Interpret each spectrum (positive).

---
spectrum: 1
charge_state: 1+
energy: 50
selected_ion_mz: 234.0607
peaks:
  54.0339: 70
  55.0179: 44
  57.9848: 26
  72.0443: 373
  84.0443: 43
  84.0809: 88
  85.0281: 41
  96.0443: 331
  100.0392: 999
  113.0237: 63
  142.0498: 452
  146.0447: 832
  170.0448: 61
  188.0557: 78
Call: Likely formula C8H11NO7 ([M+H]+, ion C8H12NO7+). Class: Carboxylic acids and derivatives. tR 970 s.
Annotated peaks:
  m/z 188.0557 C7H10NO5+ loss of CH2O2
  m/z 170.0448 C7H8NO4+ loss of CH2O2 + H2O
  m/z 146.0447 C5H8NO4+ loss of C3H4O3
  m/z 142.0498 C6H8NO3+ loss of C2H4O4
  m/z 113.0237 C5H5O3+
  m/z 100.0392 C4H6NO2+
  m/z 96.0443 C5H6NO+
  m/z 85.0281 C4H5O2+
  m/z 84.0809 C5H10N+
  m/z 84.0443 C4H6NO+
  m/z 72.0443 C3H6NO+
  m/z 55.0179 C3H3O+
  m/z 54.0339 C3H4N+

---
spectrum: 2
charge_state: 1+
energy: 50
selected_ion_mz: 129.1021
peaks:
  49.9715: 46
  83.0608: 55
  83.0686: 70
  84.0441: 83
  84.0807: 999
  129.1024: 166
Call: The ion is C6H13N2O+. Possibly formed in the source. tR 974 s.
Annotated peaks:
  m/z 129.1024 C6H13N2O+ (precursor)
  m/z 84.0807 C5H10N+ loss of CH3NO
  m/z 84.0441 C4H6NO+ loss of C2H7N
  m/z 83.0608 C4H7N2+ loss of C2H6O

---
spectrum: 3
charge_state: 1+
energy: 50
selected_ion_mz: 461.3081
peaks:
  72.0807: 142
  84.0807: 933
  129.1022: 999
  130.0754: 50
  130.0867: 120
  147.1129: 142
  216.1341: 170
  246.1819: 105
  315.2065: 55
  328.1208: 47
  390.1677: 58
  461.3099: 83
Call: Likely formula C20H40N6O6 ([M+H]+, ion C20H41N6O6+). tR 977 s.
Candidates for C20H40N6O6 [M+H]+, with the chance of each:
  CC(C)C(NC(=O)C(CCCCN)NC(=O)C(N)CO)C(=O)NC(CCCCN)C(=O)O (in silico) 0.19
  other 0.81
Annotated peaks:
  m/z 461.3099 C20H41N6O6+ (precursor)
  m/z 246.1819 C11H24N3O3+
  m/z 216.1341 C9H18N3O3+
  m/z 147.1129 C6H15N2O2+
  m/z 130.0867 C6H12NO2+
  m/z 129.1022 C6H13N2O+
  m/z 84.0807 C5H10N+
  m/z 72.0807 C4H10N+

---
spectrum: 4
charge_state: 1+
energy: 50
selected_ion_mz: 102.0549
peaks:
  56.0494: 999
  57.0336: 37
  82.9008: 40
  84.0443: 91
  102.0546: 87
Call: The ion is C4H8NO2+. Class: Carboxylic acids and derivatives. Possibly formed in the source. tR 981 s.
Annotated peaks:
  m/z 102.0546 C4H8NO2+ (precursor)
  m/z 84.0443 C4H6NO+ loss of H2O
  m/z 56.0494 C3H6N+ loss of CH2O2

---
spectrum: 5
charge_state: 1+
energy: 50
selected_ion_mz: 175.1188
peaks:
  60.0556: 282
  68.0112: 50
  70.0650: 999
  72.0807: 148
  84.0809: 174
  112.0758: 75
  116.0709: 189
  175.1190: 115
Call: The ion is C6H15N4O2+. tR 986 s.
Annotated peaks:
  m/z 175.1190 C6H15N4O2+ (precursor)
  m/z 116.0709 C5H10NO2+ loss of CH5N3
  m/z 84.0809 C5H10N+ loss of CH5N3O2
  m/z 72.0807 C4H10N+
  m/z 70.0650 C4H8N+

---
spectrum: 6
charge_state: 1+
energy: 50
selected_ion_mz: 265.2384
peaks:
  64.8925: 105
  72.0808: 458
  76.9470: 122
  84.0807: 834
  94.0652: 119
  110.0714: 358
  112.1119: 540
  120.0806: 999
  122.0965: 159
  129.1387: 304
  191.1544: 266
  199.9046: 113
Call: Likely formula C15H28N4 ([M+H]+, ion C15H29N4+). Class: Pyridines and derivatives. tR 996 s.
Candidates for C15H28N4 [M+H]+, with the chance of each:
  NCCCNCCCCNCCCc1cccnc1 (in silico) 0.19
  NCCCNCCCCNCc1ccc(CN)cc1 0.03
  other 0.78
Annotated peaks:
  m/z 191.1544 C12H19N2+ loss of C3H10N2
  m/z 129.1387 C7H17N2+
  m/z 122.0965 C8H12N+
  m/z 120.0806 C8H10N+
  m/z 112.1119 C7H14N+
  m/z 110.0714 C5H8N3+
  m/z 94.0652 C6H8N+
  m/z 84.0807 C5H10N+
  m/z 72.0808 C4H10N+

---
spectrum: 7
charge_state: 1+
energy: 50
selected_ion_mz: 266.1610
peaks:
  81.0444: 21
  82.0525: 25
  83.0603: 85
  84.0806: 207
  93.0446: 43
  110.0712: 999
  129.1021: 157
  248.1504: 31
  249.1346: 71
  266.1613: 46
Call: The ion is C12H20N5O2+. Class: Carboxylic acids and derivatives. tR 997 s.
Annotated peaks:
  m/z 266.1613 C12H20N5O2+ (precursor)
  m/z 249.1346 C12H17N4O2+ loss of NH3
  m/z 129.1021 C6H13N2O+
  m/z 110.0712 C5H8N3+
  m/z 93.0446 C5H5N2+
  m/z 84.0806 C5H10N+
  m/z 83.0603 C4H7N2+

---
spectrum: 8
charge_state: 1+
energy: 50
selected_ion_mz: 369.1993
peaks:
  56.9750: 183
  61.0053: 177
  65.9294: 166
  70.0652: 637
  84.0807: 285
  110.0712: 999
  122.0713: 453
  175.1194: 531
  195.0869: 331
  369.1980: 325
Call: Likely formula C14H24N8O4 ([M+H]+, ion C14H25N8O4+). Class: Polypeptides. tR 998 s.
Candidates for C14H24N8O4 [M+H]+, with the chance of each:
  NCC(=O)NC(Cc1cnc[nH]1)C(=O)NC(CCCN=C(N)N)C(=O)O 0.43
  NC(N)=NCCCC(NC(=O)CNC(=O)C(N)Cc1cnc[nH]1)C(=O)O 0.03
  other 0.54
Annotated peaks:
  m/z 369.1980 C14H25N8O4+ (precursor)
  m/z 195.0869 C8H11N4O2+
  m/z 175.1194 C6H15N4O2+
  m/z 122.0713 C6H8N3+
  m/z 110.0712 C5H8N3+
  m/z 84.0807 C5H10N+
  m/z 70.0652 C4H8N+

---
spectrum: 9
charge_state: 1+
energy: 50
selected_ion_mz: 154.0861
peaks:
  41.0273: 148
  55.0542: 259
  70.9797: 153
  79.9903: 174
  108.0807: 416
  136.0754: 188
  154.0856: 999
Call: The ion is C8H12NO2+. tR 1003 s.
Annotated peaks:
  m/z 154.0856 C8H12NO2+ (precursor)
  m/z 136.0754 C8H10NO+ loss of H2O
  m/z 108.0807 C7H10N+ loss of CH2O2
  m/z 55.0542 C4H7+ loss of C4H5NO2

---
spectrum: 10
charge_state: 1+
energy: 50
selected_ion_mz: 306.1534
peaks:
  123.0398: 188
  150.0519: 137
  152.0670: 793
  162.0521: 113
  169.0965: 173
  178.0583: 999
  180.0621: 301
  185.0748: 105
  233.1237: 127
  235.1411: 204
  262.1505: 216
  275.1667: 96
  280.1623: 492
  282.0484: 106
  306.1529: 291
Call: Likely formula C12H21N5O3 ([M+Na]+, ion C12H21N5NaO3+). Class: Carboxylic acids and derivatives. tR 1019 s.
Candidates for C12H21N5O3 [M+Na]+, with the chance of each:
  lysylhistidine, NCCCCC(N)C(=O)NC(Cc1cnc[nH]1)C(=O)O 0.28
  Histidinyl-Lysine, NCCCCC(NC(=O)C(N)Cc1c[nH]cn1)C(=O)O 0.06
  other 0.66
Annotated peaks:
  m/z 306.1529 C12H21N5NaO3+ (precursor)
  m/z 235.1411 C11H20N2NaO2+ loss of CHN3O
  m/z 233.1237 C9H16N5NaO+•
  m/z 178.0583 C6H9N3NaO2+
  m/z 169.0965 C8H13N2O2+
  m/z 162.0521 C7H9NNaO2+
  m/z 150.0519 C6H9NNaO2+

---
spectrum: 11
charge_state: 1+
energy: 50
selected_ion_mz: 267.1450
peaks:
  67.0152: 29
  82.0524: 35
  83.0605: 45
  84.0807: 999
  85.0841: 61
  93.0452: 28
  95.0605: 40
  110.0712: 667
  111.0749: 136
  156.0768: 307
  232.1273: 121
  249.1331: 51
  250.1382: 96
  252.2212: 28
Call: Likely formula C12H18N4O3 ([M+H]+, ion C12H19N4O3+). tR 1022 s.
Candidates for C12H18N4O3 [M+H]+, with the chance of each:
  O=C(O)C(Cc1cnc[nH]1)NC(=O)C1CCCCN1 (in silico) 0.19
  other 0.81
Annotated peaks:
  m/z 156.0768 C6H10N3O2+
  m/z 110.0712 C5H8N3+
  m/z 95.0605 C5H7N2+
  m/z 84.0807 C5H10N+
  m/z 83.0605 C4H7N2+

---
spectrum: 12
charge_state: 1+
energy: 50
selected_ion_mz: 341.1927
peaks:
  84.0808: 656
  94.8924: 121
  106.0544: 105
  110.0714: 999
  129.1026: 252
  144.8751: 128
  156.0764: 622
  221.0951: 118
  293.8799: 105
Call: Likely formula C14H24N6O4 ([M+H]+, ion C14H25N6O4+). Class: Polypeptides. tR 1029 s.
Annotated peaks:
  m/z 156.0764 C6H10N3O2+
  m/z 129.1026 C6H13N2O+
  m/z 110.0714 C5H8N3+
  m/z 84.0808 C5H10N+

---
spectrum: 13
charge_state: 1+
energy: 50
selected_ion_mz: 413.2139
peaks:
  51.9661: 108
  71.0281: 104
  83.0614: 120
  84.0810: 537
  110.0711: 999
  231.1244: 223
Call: Likely formula C17H28N6O6 ([M+H]+, ion C17H29N6O6+). Class: Polypeptides. tR 1042 s.
Candidates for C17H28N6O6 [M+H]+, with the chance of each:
  NCCCCC(N)C(=O)NC(Cc1cnc[nH]1)C(=O)NC(CCC(=O)O)C(=O)O 0.46
  other 0.54
Annotated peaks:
  m/z 231.1244 C12H15N4O+
  m/z 110.0711 C5H8N3+
  m/z 84.0810 C5H10N+

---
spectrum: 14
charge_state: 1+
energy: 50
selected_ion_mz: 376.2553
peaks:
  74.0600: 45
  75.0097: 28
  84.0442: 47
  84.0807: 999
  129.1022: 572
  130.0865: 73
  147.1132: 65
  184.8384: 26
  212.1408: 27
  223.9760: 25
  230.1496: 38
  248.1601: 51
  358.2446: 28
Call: Likely formula C16H33N5O5 ([M+H]+, ion C16H34N5O5+). tR 1048 s.
Candidates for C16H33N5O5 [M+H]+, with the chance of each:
  lysylthreonyllysine, CC(O)C(NC(=O)C(N)CCCCN)C(=O)NC(CCCCN)C(=O)O 0.21
  threonyllysyllysine, CC(O)C(N)C(=O)NC(CCCCN)C(=O)NC(CCCCN)C(=O)O 0.06
  other 0.73
Annotated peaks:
  m/z 248.1601 C10H22N3O4+
  m/z 147.1132 C6H15N2O2+
  m/z 130.0865 C6H12NO2+
  m/z 129.1022 C6H13N2O+
  m/z 84.0807 C5H10N+
  m/z 84.0442 C4H6NO+
  m/z 74.0600 C3H8NO+

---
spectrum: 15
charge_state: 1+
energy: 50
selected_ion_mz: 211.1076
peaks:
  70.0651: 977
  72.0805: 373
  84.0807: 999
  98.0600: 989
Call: The ion is C10H15N2O3+. tR 1064 s.
Annotated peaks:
  m/z 98.0600 C5H8NO+
  m/z 84.0807 C5H10N+
  m/z 72.0805 C4H10N+
  m/z 70.0651 C4H8N+

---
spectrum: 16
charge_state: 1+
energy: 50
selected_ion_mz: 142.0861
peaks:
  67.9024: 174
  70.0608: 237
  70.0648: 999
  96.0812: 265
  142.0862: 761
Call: The ion is C7H12NO2+. tR 1077 s.
Annotated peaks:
  m/z 142.0862 C7H12NO2+ (precursor)
  m/z 96.0812 C6H10N+ loss of CH2O2
  m/z 70.0648 C4H8N+ loss of C3H4O2

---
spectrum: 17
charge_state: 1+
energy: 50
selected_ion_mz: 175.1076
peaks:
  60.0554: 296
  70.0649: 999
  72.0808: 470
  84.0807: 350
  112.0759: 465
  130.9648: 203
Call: The ion is C7H15N2O3+. Class: Carboxylic acids and derivatives. tR 1125 s.
Candidates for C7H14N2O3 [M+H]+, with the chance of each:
  N-epsilon-Formyl-L-lysine, NC(CCCCNC=O)C(=O)O 0.19
  other 0.81
Annotated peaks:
  m/z 112.0759 C6H10NO+ loss of CH5NO2
  m/z 84.0807 C5H10N+ loss of C2H5NO3
  m/z 72.0808 C4H10N+
  m/z 70.0649 C4H8N+

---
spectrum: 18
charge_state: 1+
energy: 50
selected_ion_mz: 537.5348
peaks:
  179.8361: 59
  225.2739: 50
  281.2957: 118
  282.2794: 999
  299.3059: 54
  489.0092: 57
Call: Likely formula C34H68N2O2 ([M+H]+, ion C34H69N2O2+). Class: Fatty Acyls. tR 1130 s.
Candidates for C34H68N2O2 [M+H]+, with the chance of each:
  N-[2-(hexadecanoylamino)ethyl]hexadecanamide, CCCCCCCCCCCCCCCC(=O)NCCNC(=O)CCCCCCCCCCCCCCC 0.55
  2-hexyl-N-[2-(2-hexyldecanoylamino)ethyl]decanamide, CCCCCCCCC(CCCCCC)C(=O)NCCNC(=O)C(CCCCCC)CCCCCCCC 0.04
  other 0.41
Annotated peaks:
  m/z 299.3059 C18H39N2O+
  m/z 282.2794 C18H36NO+
  m/z 281.2957 C18H37N2+

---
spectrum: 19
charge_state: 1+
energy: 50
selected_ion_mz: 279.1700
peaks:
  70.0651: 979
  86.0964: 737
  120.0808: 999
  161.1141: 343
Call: Likely formula C15H22N2O3 ([M+H]+, ion C15H23N2O3+). Class: Carboxylic acids and derivatives. tR 1132 s.
Candidates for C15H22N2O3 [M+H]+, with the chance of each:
  H-Leu-Phe-OH, CC(C)CC(N)C(=O)NC(Cc1ccccc1)C(=O)O 0.04
  H-Ile-Phe, CCC(C)C(N)C(=O)NC(Cc1ccccc1)C(=O)O 0.04
  Phenylalanylisoleucine, CCC(C)C(NC(=O)C(N)Cc1ccccc1)C(=O)O 0.04
  H-Phe-Leu-OH, CC(C)CC(NC(=O)C(N)Cc1ccccc1)C(=O)O 0.04
  other 0.84
Annotated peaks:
  m/z 120.0808 C8H10N+
  m/z 86.0964 C5H12N+
  m/z 70.0651 C4H8N+

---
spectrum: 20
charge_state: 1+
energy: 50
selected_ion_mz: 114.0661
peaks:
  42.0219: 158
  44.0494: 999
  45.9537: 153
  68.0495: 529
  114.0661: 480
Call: Likely formula C4H7N3O ([M+H]+, ion C4H8N3O+). tR 1139 s.
Candidates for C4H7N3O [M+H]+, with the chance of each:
  Creatinine, CN1CC(=O)NC1=N 0.34
  other 0.66
Annotated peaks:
  m/z 114.0661 C4H8N3O+ (precursor)
  m/z 44.0494 C2H6N+ loss of C2H2N2O

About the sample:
Source: Escherichia coli
Mass spectrometer: Thermo Orbitrap Exploris 240
Strain: clinical isolate
Time: 2 h
Dose: 4x MIC
Material: culture supernatant
Project: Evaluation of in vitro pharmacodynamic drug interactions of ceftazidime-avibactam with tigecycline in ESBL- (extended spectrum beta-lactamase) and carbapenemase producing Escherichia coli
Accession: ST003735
